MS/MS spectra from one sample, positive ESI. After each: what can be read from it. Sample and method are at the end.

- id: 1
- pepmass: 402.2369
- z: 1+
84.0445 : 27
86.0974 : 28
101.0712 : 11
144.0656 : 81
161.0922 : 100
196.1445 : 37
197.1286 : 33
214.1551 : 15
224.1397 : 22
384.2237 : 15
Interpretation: C17H32N5O6+; most likely C17H31N5O6 as [M+H]+. No structure assigned. Likely class: Polypeptides. Eluted at 1.4 min.
Annotated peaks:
  m/z 384.2237 C17H30N5O5+ loss of H2O
  m/z 224.1397 C11H18N3O2+
  m/z 214.1551 C10H20N3O2+
  m/z 197.1286 C10H17N2O2+
  m/z 196.1445 C10H18N3O+
  m/z 161.0922 C6H13N2O3+
  m/z 144.0656 C6H10NO3+
  m/z 101.0712 C4H9N2O+
  m/z 86.0974 C5H12N+
  m/z 84.0445 C4H6NO+
Candidates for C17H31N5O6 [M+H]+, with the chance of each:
  0.19 COC(=O)C(CCC(N)=O)NC(=O)C(CC(C)C)NC(=O)C(N)CCC(N)=O (in silico)
  0.81 other

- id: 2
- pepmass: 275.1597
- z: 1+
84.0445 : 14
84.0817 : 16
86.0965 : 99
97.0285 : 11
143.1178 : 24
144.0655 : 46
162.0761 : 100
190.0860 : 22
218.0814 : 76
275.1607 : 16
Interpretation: C12H23N2O5+; most likely C12H22N2O5 as [M+H]+. No structure assigned. Likely class: Carboxylic acids and derivatives. Eluted at 1.6 min.
Annotated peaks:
  m/z 275.1607 precursor
  m/z 190.0860 C11H12NO2+ loss of CH11NO3
  m/z 162.0761 C6H12NO4+
  m/z 144.0655 C6H10NO3+
  m/z 143.1178 C7H15N2O+
  m/z 97.0285 C5H5O2+
  m/z 86.0965 C5H12N+
  m/z 84.0817 C5H10N+
  m/z 84.0445 C4H6NO+

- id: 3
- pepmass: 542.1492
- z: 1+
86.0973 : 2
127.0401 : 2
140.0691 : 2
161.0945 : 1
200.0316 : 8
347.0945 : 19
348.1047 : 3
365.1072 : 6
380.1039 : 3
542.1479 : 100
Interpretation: C21H29NNaO14+; most likely C21H29NO14 as [M+Na]+. No structure assigned. Eluted at 1.8 min.
Annotated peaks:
  m/z 542.1479 precursor
  m/z 380.1039 C10H22NO14+
  m/z 348.1047 C15H19NNaO7+
  m/z 347.0945 C12H20NaO10+
  m/z 200.0316 C9H7NNaO3+
  m/z 161.0945 C9H14NaO+
  m/z 140.0691 C5H11NNaO2+
  m/z 127.0401 C6H7O3+
  m/z 86.0973 C5H12N+
Candidates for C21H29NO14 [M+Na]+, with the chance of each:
  0.15 COc1ccc2c(c1)OC(OC1OC(COC3OC(CO)C(O)C(O)C3O)C(O)C(O)C1O)C(=O)N2 (in silico)
  0.03 O=C1C(COC2OC(COC3OC(CO)C(O)C(O)C3O)C(O)C(O)C2O)Oc2ccccc2N1O (in silico)
  0.82 other

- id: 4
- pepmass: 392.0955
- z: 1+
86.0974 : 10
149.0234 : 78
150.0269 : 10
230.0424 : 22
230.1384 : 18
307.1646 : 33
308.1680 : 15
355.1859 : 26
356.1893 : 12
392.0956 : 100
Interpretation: C16H19NNaO9+; most likely C16H19NO9 as [M+Na]+. No structure assigned. This ion alone may not settle the call. Eluted at 1.4 min.
Annotated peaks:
  m/z 392.0956 precursor
  m/z 230.0424 C10H9NNaO4+
  m/z 149.0234 C8H5O3+
  m/z 86.0974 C5H12N+

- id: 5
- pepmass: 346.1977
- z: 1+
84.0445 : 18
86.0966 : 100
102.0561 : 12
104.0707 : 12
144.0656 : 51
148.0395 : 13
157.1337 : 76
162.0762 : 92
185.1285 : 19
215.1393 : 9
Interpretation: C15H28N3O6+; most likely C15H27N3O6 as [M+H]+. No structure assigned. Eluted at 1.7 min.
Annotated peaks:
  m/z 215.1393 C10H19N2O3+
  m/z 185.1285 C9H17N2O2+
  m/z 162.0762 C6H12NO4+
  m/z 157.1337 C8H17N2O+
  m/z 148.0395 C8H6NO2+
  m/z 144.0656 C6H10NO3+
  m/z 104.0707 C4H10NO2+
  m/z 86.0966 C5H12N+
  m/z 84.0445 C4H6NO+

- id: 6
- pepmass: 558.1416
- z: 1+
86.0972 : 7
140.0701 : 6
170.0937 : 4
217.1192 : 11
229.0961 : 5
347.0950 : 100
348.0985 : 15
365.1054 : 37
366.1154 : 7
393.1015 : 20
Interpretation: C21H29NNaO15+; most likely C21H29NO15 as [M+Na]+. No structure assigned. Eluted at 1.8 min.
Annotated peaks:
  m/z 366.1154 C15H21NNaO8+
  m/z 365.1054 C12H22NaO11+
  m/z 217.1192 C12H18NaO2+
  m/z 170.0937 C10H13NNa+
  m/z 140.0701 C7H10NO2+
  m/z 86.0972 C5H12N+
Candidates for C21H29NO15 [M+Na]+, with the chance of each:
  0.07 COc1ccc2c(c1)OC(OC1OC(COC3OC(CO)C(O)C(O)C3O)C(O)C(O)C1O)C(=O)N2O (in silico)
  0.05 COc1ccc2c(c1)OC(OC1OC(CO)C(OC3OC(CO)C(O)C(O)C3O)C(O)C1O)C(=O)N2O (in silico)
  0.88 other

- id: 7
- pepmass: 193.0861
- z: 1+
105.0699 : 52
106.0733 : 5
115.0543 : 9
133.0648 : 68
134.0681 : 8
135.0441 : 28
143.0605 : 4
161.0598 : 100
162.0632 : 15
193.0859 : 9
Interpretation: Ion formula C11H13O3+; adduct and structure open. Eluted at 1.7 min.
Annotated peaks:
  m/z 193.0859 precursor
  m/z 161.0598 C10H9O2+ loss of CH4O
  m/z 135.0441 C8H7O2+ loss of C3H6O
  m/z 133.0648 C9H9O+ loss of C2H4O2
  m/z 115.0543 C9H7+ loss of C2H6O3
  m/z 105.0699 C8H9+ loss of C3H4O3

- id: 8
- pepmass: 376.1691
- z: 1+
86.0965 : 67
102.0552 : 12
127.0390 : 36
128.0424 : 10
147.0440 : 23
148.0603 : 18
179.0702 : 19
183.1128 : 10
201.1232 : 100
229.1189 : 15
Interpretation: C15H26N3O8+; most likely C15H25N3O8 as [M+H]+. No structure assigned. Eluted at 1.5 min.
Annotated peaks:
  m/z 229.1189 C10H17N2O4+
  m/z 201.1232 C9H17N2O3+
  m/z 183.1128 C9H15N2O2+
  m/z 179.0702 C10H11O3+
  m/z 148.0603 C5H10NO4+
  m/z 147.0440 C9H7O2+
  m/z 127.0390 C6H7O3+
  m/z 102.0552 C4H8NO2+
  m/z 86.0965 C5H12N+

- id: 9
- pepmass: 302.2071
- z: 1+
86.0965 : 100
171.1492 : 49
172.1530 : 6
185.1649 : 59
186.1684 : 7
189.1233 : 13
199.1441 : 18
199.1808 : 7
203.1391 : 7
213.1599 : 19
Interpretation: C14H28N3O4+; most likely C14H27N3O4 as [M+H]+. No structure assigned. Eluted at 1.4 min.
Annotated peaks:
  m/z 213.1599 C11H21N2O2+ loss of C3H7NO2
  m/z 203.1391 C9H19N2O3+ loss of C5H9NO
  m/z 199.1808 C11H23N2O+
  m/z 199.1441 C10H19N2O2+
  m/z 189.1233 C8H17N2O3+
  m/z 185.1649 C10H21N2O+
  m/z 171.1492 C9H19N2O+
  m/z 86.0965 C5H12N+

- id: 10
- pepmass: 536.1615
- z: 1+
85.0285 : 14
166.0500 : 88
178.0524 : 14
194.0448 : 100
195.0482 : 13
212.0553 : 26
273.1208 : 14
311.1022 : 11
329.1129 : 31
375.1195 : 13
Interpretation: C21H30NO15+; most likely C21H29NO15 as [M+H]+. No structure assigned. Eluted at 1.8 min.
Annotated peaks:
  m/z 329.1129 C14H19NO8+•
  m/z 273.1208 C12H19NO6+•
  m/z 212.0553 C9H10NO5+
  m/z 194.0448 C9H8NO4+
  m/z 166.0500 C8H8NO3+
  m/z 85.0285 C4H5O2+
Candidates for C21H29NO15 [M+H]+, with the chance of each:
  0.10 DIBOA dihexose, COc1ccc2c(c1)OC(OC1OC(CO)C(O)C(OC3OC(CO)C(O)C(O)C3O)C1O)C(=O)N2O
  0.03 COc1ccc2c(c1)OC(OC1OC(COC3OC(CO)C(O)C(O)C3O)C(O)C(O)C1O)C(=O)N2O (in silico)
  0.87 other

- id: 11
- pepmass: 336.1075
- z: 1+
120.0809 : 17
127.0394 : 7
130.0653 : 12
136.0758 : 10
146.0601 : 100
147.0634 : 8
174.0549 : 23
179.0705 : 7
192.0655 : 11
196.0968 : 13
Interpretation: Ion formula C16H18NO7+; adduct and structure open. Eluted at 1.6 min.
Annotated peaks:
  m/z 196.0968 C10H14NO3+
  m/z 192.0655 C10H10NO3+
  m/z 179.0705 C10H11O3+
  m/z 174.0549 C10H8NO2+
  m/z 146.0601 C9H8NO+
  m/z 136.0758 C8H10NO+
  m/z 130.0653 C9H8N+
  m/z 127.0394 C6H7O3+
  m/z 120.0809 C8H10N+

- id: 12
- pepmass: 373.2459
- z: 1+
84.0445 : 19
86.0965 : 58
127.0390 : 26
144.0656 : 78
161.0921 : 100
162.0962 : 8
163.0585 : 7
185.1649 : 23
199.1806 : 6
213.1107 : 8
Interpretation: C17H33N4O5+; most likely C17H32N4O5 as [M+H]+. No structure assigned. Eluted at 1.5 min.
Annotated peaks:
  m/z 199.1806 C11H23N2O+
  m/z 185.1649 C10H21N2O+
  m/z 161.0921 C6H13N2O3+
  m/z 144.0656 C6H10NO3+
  m/z 127.0390 C6H7O3+
  m/z 86.0965 C5H12N+
  m/z 84.0445 C4H6NO+

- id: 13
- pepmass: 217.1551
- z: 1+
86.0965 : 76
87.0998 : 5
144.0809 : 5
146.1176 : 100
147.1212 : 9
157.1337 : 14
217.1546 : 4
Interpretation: C10H21N2O3+; most likely C10H20N2O3 as [M+H]+. No structure assigned. Likely class: Carboxylic acids and derivatives. Eluted at 1.8 min.
Annotated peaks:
  m/z 217.1546 precursor
  m/z 157.1337 C8H17N2O+ loss of C2H4O2
  m/z 146.1176 C7H16NO2+ loss of C3H5NO
  m/z 86.0965 C5H12N+

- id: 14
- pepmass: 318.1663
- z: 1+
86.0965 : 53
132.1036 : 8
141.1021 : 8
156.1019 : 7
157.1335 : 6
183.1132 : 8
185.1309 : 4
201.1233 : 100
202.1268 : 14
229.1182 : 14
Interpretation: C13H24N3O6+; most likely C13H23N3O6 as [M+H]+. No structure assigned. Eluted at 1.2 min.
Annotated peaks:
  m/z 229.1182 C10H17N2O4+ loss of C3H7NO2
  m/z 201.1233 C9H17N2O3+
  m/z 183.1132 C9H15N2O2+
  m/z 157.1335 C8H17N2O+
  m/z 156.1019 C8H14NO2+
  m/z 141.1021 C7H13N2O+
  m/z 86.0965 C5H12N+
Candidates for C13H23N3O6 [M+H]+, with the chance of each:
  0.12 Asp-Ile-Ala, CCC(C)C(NC(=O)C(N)CC(=O)O)C(=O)NC(C)C(=O)O
  0.11 Asp-Leu-Ala, CC(C)CC(NC(=O)C(N)CC(=O)O)C(=O)NC(C)C(=O)O
  0.77 other

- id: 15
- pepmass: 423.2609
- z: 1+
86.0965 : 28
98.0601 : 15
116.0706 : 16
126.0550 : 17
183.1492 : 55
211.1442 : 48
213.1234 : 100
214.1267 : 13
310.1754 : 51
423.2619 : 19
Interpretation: C21H35N4O5+; most likely C21H34N4O5 as [M+H]+. No structure assigned. Eluted at 1.6 min.
Annotated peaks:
  m/z 423.2619 precursor
  m/z 310.1754 C15H24N3O4+
  m/z 213.1234 C10H17N2O3+
  m/z 211.1442 C11H19N2O2+
  m/z 183.1492 C10H19N2O+
  m/z 126.0550 C6H8NO2+
  m/z 116.0706 C5H10NO2+
  m/z 98.0601 C5H8NO+
  m/z 86.0965 C5H12N+
Candidates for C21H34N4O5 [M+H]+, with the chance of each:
  0.12 CC(C)CC(N)C(=O)N1CCCC1C(=O)N1CCCC1C(=O)N1CCCC1C(=O)O (in silico)
  0.09 CCC(C)C(N)C(=O)N1CCCC1C(=O)N1CCCC1C(=O)N1CCCC1C(=O)O (in silico)
  0.79 other

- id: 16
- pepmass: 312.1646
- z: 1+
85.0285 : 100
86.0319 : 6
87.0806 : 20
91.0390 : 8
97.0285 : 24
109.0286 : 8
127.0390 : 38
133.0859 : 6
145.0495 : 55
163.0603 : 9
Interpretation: C12H26NO8+; most likely C12H22O8 as [M+NH4]+. No structure assigned. Eluted at 1.5 min.
Annotated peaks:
  m/z 163.0603 C6H11O5+
  m/z 145.0495 C6H9O4+
  m/z 133.0859 C6H13O3+
  m/z 127.0390 C6H7O3+
  m/z 109.0286 C6H5O2+
  m/z 97.0285 C5H5O2+
  m/z 91.0390 C3H7O3+
  m/z 87.0806 C5H11O+
  m/z 85.0285 C4H5O2+

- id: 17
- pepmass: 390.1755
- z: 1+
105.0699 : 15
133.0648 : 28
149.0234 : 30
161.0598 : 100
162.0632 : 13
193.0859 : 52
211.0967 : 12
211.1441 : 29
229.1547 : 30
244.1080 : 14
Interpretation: Syringin, COc1cc(C=CCO)cc(OC)c1OC1OC(CO)C(O)C(O)C1O or a close isomer (C17H24O9, [M+NH4]+). Eluted at 1.7 min.
Annotated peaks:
  m/z 244.1080 C15H16O3+•
  m/z 211.0967 C11H15O4+
  m/z 193.0859 C11H13O3+
  m/z 161.0598 C10H9O2+
  m/z 149.0234 C8H5O3+
  m/z 133.0648 C9H9O+
  m/z 105.0699 C8H9+
Candidates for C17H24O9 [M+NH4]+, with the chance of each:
  0.49 Syringin, COc1cc(C=CCO)cc(OC)c1OC1OC(CO)C(O)C(O)C1O
  0.51 other

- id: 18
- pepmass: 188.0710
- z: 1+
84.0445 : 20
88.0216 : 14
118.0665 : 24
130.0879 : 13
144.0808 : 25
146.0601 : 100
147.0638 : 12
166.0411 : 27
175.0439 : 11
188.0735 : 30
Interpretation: Ion formula C11H10NO2+; adduct and structure open. Eluted at 1.2 min.
Annotated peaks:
  m/z 146.0601 C9H8NO+ loss of C2H2O
  m/z 144.0808 C10H10N+ loss of CO2
  m/z 84.0445 C4H6NO+

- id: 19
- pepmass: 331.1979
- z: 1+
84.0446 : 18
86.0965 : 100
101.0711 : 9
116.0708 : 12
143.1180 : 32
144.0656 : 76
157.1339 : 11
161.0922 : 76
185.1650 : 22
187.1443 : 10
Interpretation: C14H27N4O5+; most likely C14H26N4O5 as [M+H]+. No structure assigned. Eluted at 1.4 min.
Annotated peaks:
  m/z 187.1443 C9H19N2O2+
  m/z 185.1650 C10H21N2O+
  m/z 161.0922 C6H13N2O3+
  m/z 157.1339 C8H17N2O+
  m/z 144.0656 C6H10NO3+
  m/z 143.1180 C7H15N2O+
  m/z 116.0708 C5H10NO2+
  m/z 101.0711 C4H9N2O+
  m/z 86.0965 C5H12N+
  m/z 84.0446 C4H6NO+

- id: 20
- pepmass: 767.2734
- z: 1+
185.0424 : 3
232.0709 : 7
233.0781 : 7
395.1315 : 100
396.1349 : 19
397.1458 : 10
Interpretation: Ion formula C34H48NaO18+; adduct and structure open. Likely class: Organooxygen compounds. Eluted at 1.7 min.
Annotated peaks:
  m/z 233.0781 C11H14NaO4+

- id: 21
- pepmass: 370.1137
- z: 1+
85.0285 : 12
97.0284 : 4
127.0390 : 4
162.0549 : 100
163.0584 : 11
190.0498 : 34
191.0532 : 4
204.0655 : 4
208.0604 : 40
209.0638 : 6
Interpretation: C16H20NO9+; most likely C16H19NO9 as [M+H]+. No structure assigned. Eluted at 1.5 min.
Annotated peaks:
  m/z 208.0604 C10H10NO4+
  m/z 204.0655 C11H10NO3+
  m/z 190.0498 C10H8NO3+
  m/z 162.0549 C9H8NO2+
  m/z 97.0284 C5H5O2+
  m/z 85.0285 C4H5O2+
Candidates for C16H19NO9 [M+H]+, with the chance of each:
  0.15 7-hydroxy-2-oxindole-3-acetic acid beta-glucoside, O=C(O)CC1C(=O)Nc2c(OC3OC(CO)C(O)C(O)C3O)cccc21
  0.85 other

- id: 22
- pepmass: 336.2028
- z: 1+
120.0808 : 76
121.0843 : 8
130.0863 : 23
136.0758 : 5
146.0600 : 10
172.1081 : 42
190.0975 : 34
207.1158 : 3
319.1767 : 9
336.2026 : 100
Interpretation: C16H26N5O3+; most likely C16H25N5O3 as [M+H]+. No structure assigned. Likely class: Carboxylic acids and derivatives. Eluted at 1.2 min.
Annotated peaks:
  m/z 336.2026 precursor
  m/z 319.1767 C16H23N4O3+ loss of NH3
  m/z 190.0975 C10H12N3O+
  m/z 172.1081 C7H14N3O2+
  m/z 146.0600 C9H8NO+
  m/z 136.0758 C8H10NO+
  m/z 130.0863 C6H12NO2+
  m/z 120.0808 C8H10N+
Candidates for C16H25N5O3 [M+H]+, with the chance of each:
  0.09 COC(=O)C(CCCNC(=N)N)NC(=O)C(N)Cc1ccccc1 (in silico)
  0.04 N=C(N)NCCCCC(NC(=O)C(N)Cc1ccccc1)C(=O)O (in silico)
  0.87 other

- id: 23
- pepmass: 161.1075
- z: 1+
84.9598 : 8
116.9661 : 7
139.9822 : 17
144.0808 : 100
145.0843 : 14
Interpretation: C10H13N2+; most likely C10H12N2 as [M+H]+. No structure assigned. Likely class: Indoles and derivatives. Eluted at 1.4 min.
Annotated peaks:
  m/z 144.0808 C10H10N+ loss of NH3
Candidates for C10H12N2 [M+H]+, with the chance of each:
  0.38 Tryptamine, NCCc1c[nH]c2ccccc12
  0.03 1-(1H-indol-3-yl)ethanamine, CC(N)c1c[nH]c2ccccc12
  0.59 other

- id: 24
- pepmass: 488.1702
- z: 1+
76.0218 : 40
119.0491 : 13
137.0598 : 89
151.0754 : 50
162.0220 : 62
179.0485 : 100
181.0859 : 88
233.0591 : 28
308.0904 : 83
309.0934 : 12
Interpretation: C20H30N3O9S+; most likely C20H29N3O9S as [M+H]+. No structure assigned. Likely class: Carboxylic acids and derivatives. Eluted at 1.4 min.
Annotated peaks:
  m/z 181.0859 C10H13O3+
  m/z 162.0220 C5H8NO3S+
  m/z 151.0754 C9H11O2+
  m/z 137.0598 C8H9O2+
  m/z 119.0491 C8H7O+
  m/z 76.0218 C2H6NS+
Candidates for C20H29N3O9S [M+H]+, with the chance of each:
  0.18 COc1cc(C(CCO)SCC(NC(=O)CCC(N)C(=O)O)C(=O)NCC(=O)O)ccc1O (in silico)
  0.06 COc1cc(CC(CO)SCC(NC(=O)CCC(N)C(=O)O)C(=O)NCC(=O)O)ccc1O
  0.76 other

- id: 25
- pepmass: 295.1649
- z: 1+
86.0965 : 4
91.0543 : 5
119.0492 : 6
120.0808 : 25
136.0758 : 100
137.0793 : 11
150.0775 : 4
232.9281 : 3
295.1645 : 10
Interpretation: Neutral formula C15H22N2O4 ([M+H]+); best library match H-Tyr-Leu-OH, SMILES CC(C)CC(NC(=O)C(N)Cc1ccc(O)cc1)C(=O)O. The isomer H-Tyr-Ile-OH (CCC(C)C(NC(=O)C(N)Cc1ccc(O)cc1)C(=O)O) fits about as well. Eluted at 1.7 min.
Annotated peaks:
  m/z 295.1645 precursor
  m/z 136.0758 C8H10NO+
  m/z 120.0808 C8H10N+
  m/z 119.0492 C8H7O+
  m/z 91.0543 C7H7+
  m/z 86.0965 C5H12N+

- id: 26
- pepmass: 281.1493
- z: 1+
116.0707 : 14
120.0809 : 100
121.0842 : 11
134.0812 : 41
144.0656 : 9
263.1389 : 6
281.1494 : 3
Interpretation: C14H21N2O4+; most likely C14H20N2O4 as [M+H]+. No structure assigned. Eluted at 1.7 min.
Annotated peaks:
  m/z 281.1494 precursor
  m/z 263.1389 C14H19N2O3+ loss of H2O
  m/z 144.0656 C6H10NO3+
  m/z 134.0812 C5H12NO3+
  m/z 120.0809 C8H10N+
  m/z 116.0707 C5H10NO2+
Candidates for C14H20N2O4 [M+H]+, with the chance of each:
  0.21 COC(=O)C(NC(=O)C(N)Cc1ccccc1)C(C)O (in silico)
  0.79 other

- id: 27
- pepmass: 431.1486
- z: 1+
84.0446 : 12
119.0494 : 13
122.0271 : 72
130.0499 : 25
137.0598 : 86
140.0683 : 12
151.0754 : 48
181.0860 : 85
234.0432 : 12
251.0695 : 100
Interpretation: C18H27N2O8S+; most likely C18H26N2O8S as [M+H]+. No structure assigned. Eluted at 1.4 min.
Annotated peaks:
  m/z 234.0432 C8H12NO5S+
  m/z 181.0860 C10H13O3+
  m/z 151.0754 C9H11O2+
  m/z 137.0598 C8H9O2+
  m/z 130.0499 C5H8NO3+
  m/z 122.0271 C3H8NO2S+
  m/z 119.0494 C8H7O+
  m/z 84.0446 C4H6NO+
Candidates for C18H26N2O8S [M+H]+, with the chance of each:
  0.11 COc1cc(C(CCO)SCC(NC(=O)CCC(N)C(=O)O)C(=O)O)ccc1O (in silico)
  0.89 other

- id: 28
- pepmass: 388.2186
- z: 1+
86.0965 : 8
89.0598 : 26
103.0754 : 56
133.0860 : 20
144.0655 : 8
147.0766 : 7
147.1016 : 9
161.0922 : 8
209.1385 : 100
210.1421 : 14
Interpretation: C15H34NO10+; most likely C15H30O10 as [M+NH4]+. No structure assigned. Likely class: Organooxygen compounds. Eluted at 1.3 min.
Annotated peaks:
  m/z 209.1385 C9H21O5+
  m/z 147.1016 C7H15O3+
  m/z 133.0860 C6H13O3+
  m/z 103.0754 C5H11O2+
  m/z 89.0598 C4H9O2+
Candidates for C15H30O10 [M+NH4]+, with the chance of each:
  0.22 COCCOCCOCCOCCOC1OC(CO)C(O)C(O)C1O (in silico)
  0.78 other

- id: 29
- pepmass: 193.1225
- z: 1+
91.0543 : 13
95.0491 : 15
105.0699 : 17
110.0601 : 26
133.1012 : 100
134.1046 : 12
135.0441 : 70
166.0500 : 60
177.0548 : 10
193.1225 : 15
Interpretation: C12H17O2+; most likely C12H16O2 as [M+H]+. No structure assigned. Eluted at 1.8 min.
Annotated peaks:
  m/z 193.1225 precursor
  m/z 135.0441 C8H7O2+ loss of C4H10
  m/z 133.1012 C10H13+ loss of C2H4O2
  m/z 105.0699 C8H9+ loss of C4H8O2
  m/z 95.0491 C6H7O+ loss of C6H10O
  m/z 91.0543 C7H7+

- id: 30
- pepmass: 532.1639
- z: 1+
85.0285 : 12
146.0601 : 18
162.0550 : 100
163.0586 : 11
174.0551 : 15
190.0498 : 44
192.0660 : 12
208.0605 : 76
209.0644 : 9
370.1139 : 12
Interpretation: C22H30NO14+; most likely C22H29NO14 as [M+H]+. No structure assigned. Eluted at 1.5 min.
Annotated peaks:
  m/z 370.1139 C16H20NO9+
  m/z 208.0605 C10H10NO4+
  m/z 192.0660 C10H10NO3+
  m/z 190.0498 C10H8NO3+
  m/z 174.0551 C10H8NO2+
  m/z 162.0550 C9H8NO2+
  m/z 146.0601 C9H8NO+
  m/z 85.0285 C4H5O2+

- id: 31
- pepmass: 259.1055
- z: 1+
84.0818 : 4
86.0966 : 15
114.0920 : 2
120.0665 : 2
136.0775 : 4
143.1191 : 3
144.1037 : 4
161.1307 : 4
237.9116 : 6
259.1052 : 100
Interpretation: C12H16N2NaO3+; most likely C12H16N2O3 as [M+Na]+. No structure assigned. This ion alone may not settle the call. Eluted at 1.4 min.
Annotated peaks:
  m/z 259.1052 precursor
  m/z 120.0665 C4H10NO3+
  m/z 114.0920 C6H12NO+
  m/z 86.0966 C5H12N+
  m/z 84.0818 C5H10N+

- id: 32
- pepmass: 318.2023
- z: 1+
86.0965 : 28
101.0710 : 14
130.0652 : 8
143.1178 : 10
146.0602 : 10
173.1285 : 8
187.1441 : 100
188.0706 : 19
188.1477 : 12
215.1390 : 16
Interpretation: C14H28N3O5+; most likely C14H27N3O5 as [M+H]+. No structure assigned. Eluted at 1.6 min.
Annotated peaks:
  m/z 215.1390 C10H19N2O3+
  m/z 187.1441 C9H19N2O2+
  m/z 173.1285 C8H17N2O2+
  m/z 146.0602 C9H8NO+
  m/z 143.1178 C7H15N2O+
  m/z 130.0652 C9H8N+
  m/z 101.0710 C4H9N2O+
  m/z 86.0965 C5H12N+

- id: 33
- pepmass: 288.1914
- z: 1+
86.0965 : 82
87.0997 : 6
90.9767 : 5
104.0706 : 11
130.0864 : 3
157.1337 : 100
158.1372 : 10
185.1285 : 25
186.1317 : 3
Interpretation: C13H26N3O4+; most likely C13H25N3O4 as [M+H]+. No structure assigned. Eluted at 1.6 min.
Annotated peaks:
  m/z 185.1285 C9H17N2O2+
  m/z 157.1337 C8H17N2O+
  m/z 104.0706 C4H10NO2+
  m/z 86.0965 C5H12N+

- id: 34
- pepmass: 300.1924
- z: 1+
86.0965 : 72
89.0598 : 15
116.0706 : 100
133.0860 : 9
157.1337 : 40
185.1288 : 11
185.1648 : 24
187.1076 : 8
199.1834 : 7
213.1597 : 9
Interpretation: C14H26N3O4+; most likely C14H25N3O4 as [M+H]+. No structure assigned. Eluted at 1.6 min.
Annotated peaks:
  m/z 213.1597 C11H21N2O2+ loss of C3H5NO2
  m/z 187.1076 C8H15N2O3+
  m/z 185.1648 C10H21N2O+
  m/z 185.1288 C9H17N2O2+
  m/z 157.1337 C8H17N2O+
  m/z 116.0706 C5H10NO2+
  m/z 86.0965 C5H12N+
Candidates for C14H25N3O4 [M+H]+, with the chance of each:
  0.50 Ala-Ile-Pro, CCC(C)C(NC(=O)C(C)N)C(=O)N1CCCC1C(=O)O
  0.04 Ala-Leu-Pro, CC(C)CC(NC(=O)C(C)N)C(=O)N1CCCC1C(=O)O
  0.03 Leu-Ala-Pro, CC(C)CC(N)C(=O)NC(C)C(=O)N1CCCC1C(=O)O
  0.43 other

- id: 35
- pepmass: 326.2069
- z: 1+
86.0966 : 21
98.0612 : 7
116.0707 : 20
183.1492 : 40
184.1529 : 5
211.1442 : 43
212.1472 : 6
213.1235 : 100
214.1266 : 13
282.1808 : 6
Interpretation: C16H28N3O4+; most likely C16H27N3O4 as [M+H]+. No structure assigned. Eluted at 1.5 min.
Annotated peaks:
  m/z 282.1808 C14H24N3O3+ loss of C2H4O
  m/z 213.1235 C10H17N2O3+
  m/z 211.1442 C11H19N2O2+
  m/z 183.1492 C10H19N2O+
  m/z 116.0707 C5H10NO2+
  m/z 86.0966 C5H12N+
Candidates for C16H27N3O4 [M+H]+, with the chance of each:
  0.47 Ile-Pro-Pro, CCC(C)C(N)C(=O)N1CCCC1C(=O)N1CCCC1C(=O)O
  0.32 Leu-Pro-Pro, CC(C)CC(N)C(=O)N1CCCC1C(=O)N1CCCC1C(=O)O
  0.21 other

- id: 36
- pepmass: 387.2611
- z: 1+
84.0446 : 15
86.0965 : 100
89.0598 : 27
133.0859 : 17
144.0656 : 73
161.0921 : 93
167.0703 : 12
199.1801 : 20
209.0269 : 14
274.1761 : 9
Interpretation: C18H35N4O5+; most likely C18H34N4O5 as [M+H]+. No structure assigned. Eluted at 1.9 min.
Annotated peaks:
  m/z 274.1761 C12H24N3O4+
  m/z 199.1801 C11H23N2O+
  m/z 167.0703 C9H11O3+
  m/z 161.0921 C6H13N2O3+
  m/z 144.0656 C6H10NO3+
  m/z 86.0965 C5H12N+
  m/z 84.0446 C4H6NO+

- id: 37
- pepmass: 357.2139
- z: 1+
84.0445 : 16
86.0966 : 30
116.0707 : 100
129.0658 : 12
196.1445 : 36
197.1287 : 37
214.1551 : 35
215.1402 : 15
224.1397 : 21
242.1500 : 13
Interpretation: C16H29N4O5+; most likely C16H28N4O5 as [M+H]+. No structure assigned. Likely class: Carboxylic acids and derivatives. Eluted at 1.6 min.
Annotated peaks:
  m/z 242.1500 C11H20N3O3+
  m/z 224.1397 C11H18N3O2+
  m/z 215.1402 C10H19N2O3+
  m/z 214.1551 C10H20N3O2+
  m/z 197.1287 C10H17N2O2+
  m/z 196.1445 C10H18N3O+
  m/z 129.0658 C5H9N2O2+
  m/z 116.0707 C5H10NO2+
  m/z 86.0966 C5H12N+
  m/z 84.0445 C4H6NO+
Candidates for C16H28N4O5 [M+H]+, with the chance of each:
  0.46 Gln-Leu-Pro, CC(C)CC(NC(=O)C(N)CCC(N)=O)C(=O)N1CCCC1C(=O)O
  0.12 Gln-Ile-Pro, CCC(C)C(NC(=O)C(N)CCC(N)=O)C(=O)N1CCCC1C(=O)O
  0.42 other

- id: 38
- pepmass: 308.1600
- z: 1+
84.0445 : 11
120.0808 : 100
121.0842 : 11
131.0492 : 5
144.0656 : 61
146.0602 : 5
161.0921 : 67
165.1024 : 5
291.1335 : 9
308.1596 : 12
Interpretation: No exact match. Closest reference: Phe-Gln, NC(=O)CCC(NC(=O)C(N)Cc1ccccc1)C(=O)O ([M+H]+ 294.1448), shifted by +14.0157 (+CH2). (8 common, 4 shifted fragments) Likely C15H21N3O4, observed as [M+H]+. The formula is firmer than the structure. Eluted at 1.6 min.
Annotated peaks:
  m/z 308.1596 precursor
  m/z 291.1335 C15H19N2O4+ loss of NH3
  m/z 165.1024 C9H13N2O+
  m/z 161.0921 C6H13N2O3+
  m/z 144.0656 C6H10NO3+
  m/z 131.0492 C9H7O+
  m/z 120.0808 C8H10N+
  m/z 84.0445 C4H6NO+

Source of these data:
Sample origin: Zea mays
Mass spectrometer: Q-Exactive
Preparation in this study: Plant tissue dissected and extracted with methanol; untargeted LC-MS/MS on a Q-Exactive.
Material: corn plant tissue
Extract: methanol
Treatment: untreated control
Title: Corn-Bacillus Interaction V
Tags: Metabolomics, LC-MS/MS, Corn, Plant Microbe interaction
